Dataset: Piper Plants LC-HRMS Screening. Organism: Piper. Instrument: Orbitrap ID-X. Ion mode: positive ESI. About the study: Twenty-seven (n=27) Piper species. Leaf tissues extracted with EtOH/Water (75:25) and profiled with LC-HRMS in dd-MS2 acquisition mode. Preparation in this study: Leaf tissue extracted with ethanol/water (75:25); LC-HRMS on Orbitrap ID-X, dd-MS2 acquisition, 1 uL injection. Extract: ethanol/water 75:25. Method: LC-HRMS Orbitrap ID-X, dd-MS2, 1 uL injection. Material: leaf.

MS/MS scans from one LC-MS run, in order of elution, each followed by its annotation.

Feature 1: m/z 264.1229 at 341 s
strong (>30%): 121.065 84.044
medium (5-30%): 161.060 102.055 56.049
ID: Ion formula C14H18NO4+; adduct and structure open. Estimated probability 1.00.
Annotated peaks: 56.049 C3H6N+; 84.044 C4H6NO+; 102.055 C4H8NO2+; 121.065 C8H9O+; 161.060 C10H9O2+

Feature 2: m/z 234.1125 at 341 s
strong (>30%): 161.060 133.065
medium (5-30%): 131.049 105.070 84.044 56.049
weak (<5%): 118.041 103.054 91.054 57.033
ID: Likely formula C13H15NO3 ([M+H]+, ion C13H16NO3+). Estimated probability 0.71.
Annotated peaks: 56.049 C3H6N+; 84.044 C4H6NO+; 103.054 C8H7+; 105.070 C8H9+; 131.049 C9H7O+; 133.065 C9H9O+; 161.060 C10H9O2+ (C3H7NO lost)

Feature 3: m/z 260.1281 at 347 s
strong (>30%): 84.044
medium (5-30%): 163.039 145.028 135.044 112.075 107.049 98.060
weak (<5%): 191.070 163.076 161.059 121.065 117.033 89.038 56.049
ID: Likely formula C15H17NO3 ([M+H]+, ion C15H18NO3+). Estimated probability 0.75.
Annotated peaks: 84.044 C4H6NO+; 98.060 C5H8NO+; 107.049 C7H7O+; 112.075 C6H10NO+; 135.044 C8H7O2+; 145.028 C9H5O2+; 163.039 C9H7O3+ (C6H11N lost)

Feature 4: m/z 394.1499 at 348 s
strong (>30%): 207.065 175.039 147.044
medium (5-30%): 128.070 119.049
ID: Ion formula C19H24NO8+; adduct and structure open. Estimated probability 0.98.
Annotated peaks: 119.049 C8H7O+; 128.070 C6H10NO2+; 147.044 C9H7O2+; 175.039 C10H7O3+; 207.065 C11H11O4+

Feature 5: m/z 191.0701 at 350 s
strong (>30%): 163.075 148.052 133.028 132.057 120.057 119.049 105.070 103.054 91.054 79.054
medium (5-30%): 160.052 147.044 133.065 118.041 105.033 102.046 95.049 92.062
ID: Ion formula C11H11O3+; adduct and structure open. Estimated probability 1.00.
Annotated peaks: 79.054 C6H7+; 91.054 C7H7+; 92.062 C7H8+•; 95.049 C6H7O+ (C5H4O2 lost); 102.046 C8H6+•; 103.054 C8H7+ (C3H4O3 lost); 105.033 C7H5O+ (C4H6O2 lost); 105.070 C8H9+ (C3H2O3 lost); 118.041 C8H6O+•; 119.049 C8H7O+ (C3H4O2 lost); 120.057 C8H8O+•; 132.057 C9H8O+•; 133.028 C8H5O2+ (C3H6O lost); 133.065 C9H9O+ (C2H2O2 lost); 147.044 C9H7O2+ (C2H4O lost); 148.052 C9H8O2+•; 160.052 C10H8O2+•; 163.075 C10H11O2+ (CO lost)

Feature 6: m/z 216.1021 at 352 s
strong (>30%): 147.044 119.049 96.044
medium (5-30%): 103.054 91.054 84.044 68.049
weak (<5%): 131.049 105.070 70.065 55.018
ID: Ion formula C13H14NO2+; adduct and structure open. Estimated probability 0.99.
Annotated peaks: 68.049 C4H6N+; 84.044 C4H6NO+; 91.054 C7H7+; 96.044 C5H6NO+; 103.054 C8H7+; 119.049 C8H7O+ (C5H7NO lost); 147.044 C9H7O2+ (C4H7N lost)

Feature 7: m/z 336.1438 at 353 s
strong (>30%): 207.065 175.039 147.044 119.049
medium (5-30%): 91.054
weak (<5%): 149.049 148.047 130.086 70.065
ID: Ion formula C17H22NO6+; adduct and structure open. Estimated probability 1.00.
Annotated peaks: 91.054 C7H7+; 119.049 C8H7O+; 147.044 C9H7O2+; 175.039 C10H7O3+; 207.065 C11H11O4+

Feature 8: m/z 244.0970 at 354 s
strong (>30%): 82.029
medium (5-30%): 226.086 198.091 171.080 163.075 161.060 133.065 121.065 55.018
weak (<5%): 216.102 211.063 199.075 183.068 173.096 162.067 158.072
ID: Ion formula C14H14NO3+; adduct and structure open. Estimated probability 1.00.
Annotated peaks: 55.018 C3H3O+; 82.029 C4H4NO+; 121.065 C8H9O+; 133.065 C9H9O+; 161.060 C10H9O2+ (C4H5NO lost); 163.075 C10H11O2+ (C4H3NO lost); 171.080 C12H11O+ (C2H3NO2 lost); 198.091 C13H12NO+ (CH2O2 lost); 199.075 C13H11O2+ (CH3NO lost); 216.102 C13H14NO2+ (CO lost); 226.086 C14H12NO2+ (H2O lost)

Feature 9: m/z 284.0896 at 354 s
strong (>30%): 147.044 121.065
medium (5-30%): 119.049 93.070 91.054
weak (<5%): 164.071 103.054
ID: Ion formula C14H15NNaO4+; adduct and structure open. This ion alone may not settle the call. Estimated probability 0.97.
Annotated peaks: 91.054 C7H7+; 93.070 C7H9+; 119.049 C8H7O+; 121.065 C8H9O+; 147.044 C9H7O2+

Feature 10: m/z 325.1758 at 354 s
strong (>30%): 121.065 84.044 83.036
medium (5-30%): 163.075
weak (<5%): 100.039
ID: C16H25N2O5+ fits the precursor and fragments; [M+H]+ of C16H24N2O5. Structure not assigned.
Annotated peaks: 84.044 C4H6NO+; 121.065 C8H9O+; 163.075 C10H11O2+

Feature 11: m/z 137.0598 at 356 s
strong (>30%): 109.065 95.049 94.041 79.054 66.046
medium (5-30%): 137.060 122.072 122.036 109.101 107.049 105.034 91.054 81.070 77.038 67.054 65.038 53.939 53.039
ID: Ion formula C8H9O2+; adduct and structure open. Estimated probability 1.00.
Annotated peaks: 53.039 C4H5+ (C4H4O2 lost); 65.038 C5H5+ (C3H4O2 lost); 67.054 C5H7+ (C3H2O2 lost); 77.038 C6H5+ (C2H4O2 lost); 79.054 C6H7+ (C2H2O2 lost); 81.070 C6H9+ (C2O2 lost); 91.054 C7H7+ (CH2O2 lost); 94.041 C6H6O+•; 95.049 C6H7O+ (C2H2O lost); 105.034 C7H5O+ (CH4O lost); 107.049 C7H7O+ (CH2O lost); 109.065 C7H9O+ (CO lost); 137.060 C8H9O2+ (precursor)

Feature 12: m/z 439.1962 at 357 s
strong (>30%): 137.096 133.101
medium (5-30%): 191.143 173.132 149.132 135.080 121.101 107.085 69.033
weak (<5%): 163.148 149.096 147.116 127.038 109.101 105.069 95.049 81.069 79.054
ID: Ion formula C22H31O9+; adduct and structure open. Estimated probability 0.94.
Annotated peaks: 69.033 C4H5O+; 79.054 C6H7+; 81.069 C6H9+; 107.085 C8H11+; 109.101 C8H13+; 121.101 C9H13+; 133.101 C10H13+; 135.080 C9H11O+; 137.096 C9H13O+; 149.096 C10H13O+; 149.132 C11H17+; 173.132 C13H17+; 191.143 C13H19O+

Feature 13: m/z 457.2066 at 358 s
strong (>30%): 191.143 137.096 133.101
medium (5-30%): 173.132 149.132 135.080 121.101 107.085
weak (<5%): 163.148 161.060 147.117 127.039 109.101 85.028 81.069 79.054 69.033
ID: Ion formula C22H33O10+; adduct and structure open. Estimated probability 0.98.
Annotated peaks: 81.069 C6H9+; 107.085 C8H11+; 121.101 C9H13+; 133.101 C10H13+; 135.080 C9H11O+; 137.096 C9H13O+; 149.132 C11H17+; 173.132 C13H17+; 191.143 C13H19O+

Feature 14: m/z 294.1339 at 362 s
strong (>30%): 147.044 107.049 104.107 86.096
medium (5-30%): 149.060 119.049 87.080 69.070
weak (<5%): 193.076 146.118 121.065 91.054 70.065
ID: Ion formula C15H20NO5+; adduct and structure open. Estimated probability 0.96.
Annotated peaks: 69.070 C5H9+; 70.065 C4H8N+; 86.096 C5H12N+; 87.080 C5H11O+; 104.107 C5H14NO+; 107.049 C7H7O+; 119.049 C8H7O+; 146.118 C7H16NO2+; 147.044 C9H7O2+; 149.060 C9H9O2+

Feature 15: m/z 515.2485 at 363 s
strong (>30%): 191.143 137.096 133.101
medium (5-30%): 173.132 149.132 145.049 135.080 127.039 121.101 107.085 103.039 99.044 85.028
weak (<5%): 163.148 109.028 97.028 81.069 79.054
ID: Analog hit: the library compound | CC1=C(C=CC(C)OC2OC(CO)C(O)C(O)C2OC2OCC(O)(CO)C2O)C(C)(C)CC(=O)C1 | [M+H]+ | delta +12.0000 | +C. Ion C25H39O11+, neutral C25H38O11. Treat the relationship as a lead only.
Annotated peaks: 79.054 C6H7+; 81.069 C6H9+; 85.028 C4H5O2+; 97.028 C5H5O2+; 107.085 C8H11+; 109.028 C6H5O2+; 121.101 C9H13+; 133.101 C10H13+; 135.080 C9H11O+; 137.096 C9H13O+; 145.049 C6H9O4+; 149.132 C11H17+; 163.148 C12H19+; 173.132 C13H17+; 191.143 C13H19O+

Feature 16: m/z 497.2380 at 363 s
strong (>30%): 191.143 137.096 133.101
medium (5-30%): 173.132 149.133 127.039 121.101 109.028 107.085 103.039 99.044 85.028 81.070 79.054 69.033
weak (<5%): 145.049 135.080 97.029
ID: Ion formula C25H37O10+; adduct and structure open. Estimated probability 1.00.
Annotated peaks: 69.033 C4H5O+; 79.054 C6H7+; 81.070 C6H9+; 85.028 C4H5O2+; 97.029 C5H5O2+; 99.044 C5H7O2+; 103.039 C4H7O3+; 107.085 C8H11+; 109.028 C6H5O2+; 121.101 C9H13+; 127.039 C6H7O3+; 133.101 C10H13+; 135.080 C9H11O+; 137.096 C9H13O+; 145.049 C6H9O4+; 149.133 C11H17+; 173.132 C13H17+; 191.143 C13H19O+

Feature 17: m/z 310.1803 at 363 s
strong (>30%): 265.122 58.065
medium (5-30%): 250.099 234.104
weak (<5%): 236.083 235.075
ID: Ion formula C20H24NO2+; adduct and structure open. Likely class: 6,6a-secoaporphines. Estimated probability 1.00.
Annotated peaks: 58.065 C3H8N+; 234.104 C17H14O+•; 250.099 C17H14O2+•; 265.122 C18H17O2+ (C2H7N lost)

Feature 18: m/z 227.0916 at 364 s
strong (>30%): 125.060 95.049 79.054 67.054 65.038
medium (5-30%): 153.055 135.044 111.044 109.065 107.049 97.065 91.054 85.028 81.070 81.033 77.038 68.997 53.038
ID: Likely formula C11H14O5 ([M+H]+, ion C11H15O5+). Estimated probability 0.91.
Annotated peaks: 53.038 C4H5+; 65.038 C5H5+; 67.054 C5H7+; 68.997 C3HO2+; 77.038 C6H5+; 79.054 C6H7+; 81.033 C5H5O+; 81.070 C6H9+; 85.028 C4H5O2+; 91.054 C7H7+; 95.049 C6H7O+; 97.065 C6H9O+; 107.049 C7H7O+; 109.065 C7H9O+; 111.044 C6H7O2+; 125.060 C7H9O2+; 135.044 C8H7O2+ (C3H8O3 lost); 153.055 C8H9O3+ (C3H6O2 lost)

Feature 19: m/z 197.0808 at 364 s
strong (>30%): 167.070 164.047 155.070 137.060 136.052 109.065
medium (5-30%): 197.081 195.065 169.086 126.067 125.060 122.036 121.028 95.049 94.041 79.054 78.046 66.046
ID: Likely formula C10H12O4 ([M+H]+, ion C10H13O4+). Estimated probability 0.98.
Structure candidates for C10H12O4 [M+H]+, most likely first: 2,4,6-Trimethoxybenzaldehyde, COc1cc(OC)c(C=O)c(OC)c1 15%; none of these 85%
Annotated peaks: 78.046 C6H6+•; 79.054 C6H7+; 94.041 C6H6O+•; 95.049 C6H7O+; 109.065 C7H9O+ (C3H4O3 lost); 121.028 C7H5O2+ (C3H8O2 lost); 122.036 C7H6O2+•; 125.060 C7H9O2+ (C3H4O2 lost); 136.052 C8H8O2+•; 137.060 C8H9O2+ (C2H4O2 lost); 155.070 C8H11O3+ (C2H2O lost); 164.047 C9H8O3+•; 167.070 C9H11O3+ (CH2O lost); 169.086 C9H13O3+ (CO lost); 197.081 C10H13O4+ (precursor)

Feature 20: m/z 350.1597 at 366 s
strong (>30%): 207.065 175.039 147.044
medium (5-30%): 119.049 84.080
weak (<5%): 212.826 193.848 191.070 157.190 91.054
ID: Ion formula C18H24NO6+; adduct and structure open. Likely class: Cinnamic acids and derivatives. Estimated probability 0.98.
Annotated peaks: 84.080 C5H10N+; 91.054 C7H7+; 119.049 C8H7O+; 147.044 C9H7O2+; 175.039 C10H7O3+; 191.070 C11H11O3+; 207.065 C11H11O4+

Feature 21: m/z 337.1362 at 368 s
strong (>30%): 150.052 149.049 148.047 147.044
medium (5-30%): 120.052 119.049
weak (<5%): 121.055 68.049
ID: No confident match or formula.

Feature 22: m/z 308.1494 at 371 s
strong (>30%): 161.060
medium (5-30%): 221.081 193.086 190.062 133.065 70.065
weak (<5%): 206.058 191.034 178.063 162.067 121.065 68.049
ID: Ion formula C16H22NO5+; adduct and structure open. Estimated probability 0.99.
Annotated peaks: 70.065 C4H8N+; 133.065 C9H9O+; 161.060 C10H9O2+; 190.062 C11H10O3+•; 193.086 C11H13O3+; 221.081 C12H13O4+ (C4H9NO lost)

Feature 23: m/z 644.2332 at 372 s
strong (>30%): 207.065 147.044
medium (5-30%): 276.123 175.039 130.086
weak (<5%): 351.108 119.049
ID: Ion formula C32H38NO13+; adduct and structure open. Estimated probability 0.96.
Annotated peaks: 130.086 C6H12NO2+; 147.044 C9H7O2+; 175.039 C10H7O3+; 207.065 C11H11O4+; 276.123 C15H18NO4+

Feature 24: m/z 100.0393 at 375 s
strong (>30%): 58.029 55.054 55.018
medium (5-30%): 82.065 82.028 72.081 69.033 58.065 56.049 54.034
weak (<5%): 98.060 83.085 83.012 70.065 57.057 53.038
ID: Likely formula C4H5NO2 ([M+H]+, ion C4H6NO2+). Estimated probability 0.94.
Structure candidates for C4H5NO2 [M+H]+, most likely first: Succinimide, O=C1CCC(=O)N1 17%; 5-iminooxolan-2-one, N=C1CCC(=O)O1 17%; tetramic acid, O=C1CC(O)=CN1 6%; 2-methyl-3-oxoprop-2-enamide, CC(=C=O)C(N)=O 3%; none of these 57%
Annotated peaks: 54.034 C3H4N+ (CH2O2 lost); 55.018 C3H3O+ (CH3NO lost); 56.049 C3H6N+ (CO2 lost); 58.029 C2H4NO+ (C2H2O lost); 82.028 C4H4NO+ (H2O lost)

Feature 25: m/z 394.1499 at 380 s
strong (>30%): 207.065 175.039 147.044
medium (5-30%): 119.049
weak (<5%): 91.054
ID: Ion formula C19H24NO8+; adduct and structure open. Estimated probability 0.98.
Annotated peaks: 91.054 C7H7+; 119.049 C8H7O+; 147.044 C9H7O2+; 175.039 C10H7O3+; 207.065 C11H11O4+

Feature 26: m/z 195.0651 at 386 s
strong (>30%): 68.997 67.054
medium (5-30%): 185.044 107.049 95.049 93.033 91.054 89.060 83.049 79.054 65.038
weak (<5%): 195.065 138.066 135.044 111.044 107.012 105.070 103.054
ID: Ion formula C10H11O4+; adduct and structure open. Estimated probability 1.00.
Annotated peaks: 65.038 C5H5+; 67.054 C5H7+; 68.997 C3HO2+; 79.054 C6H7+; 83.049 C5H7O+; 91.054 C7H7+; 93.033 C6H5O+; 95.049 C6H7O+; 103.054 C8H7+ (C2H4O4 lost); 105.070 C8H9+ (C2H2O4 lost); 107.049 C7H7O+ (C3H4O3 lost); 111.044 C6H7O2+ (C4H4O2 lost); 135.044 C8H7O2+ (C2H4O2 lost); 195.065 C10H11O4+ (precursor)

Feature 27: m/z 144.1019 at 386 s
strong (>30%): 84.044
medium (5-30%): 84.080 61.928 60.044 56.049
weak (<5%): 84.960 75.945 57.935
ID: Ion formula C7H14NO2+; adduct and structure open. Estimated probability 1.00.
Annotated peaks: 56.049 C3H6N+ (C4H8O2 lost); 60.044 C2H6NO+ (C5H8O lost); 84.044 C4H6NO+ (C3H8O lost); 84.080 C5H10N+ (C2H4O2 lost)

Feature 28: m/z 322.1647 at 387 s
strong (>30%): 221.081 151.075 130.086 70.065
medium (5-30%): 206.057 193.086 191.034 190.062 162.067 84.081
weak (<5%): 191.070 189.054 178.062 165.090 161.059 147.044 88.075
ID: Ion formula C17H24NO5+; adduct and structure open. Estimated probability 0.99.
Annotated peaks: 70.065 C4H8N+; 84.081 C5H10N+; 88.075 C4H10NO+; 130.086 C6H12NO2+; 151.075 C9H11O2+; 190.062 C11H10O3+•; 191.034 C10H7O4+; 193.086 C11H13O3+; 221.081 C12H13O4+

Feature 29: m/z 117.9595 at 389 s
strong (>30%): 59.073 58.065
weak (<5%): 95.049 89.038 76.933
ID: No confident match or formula.
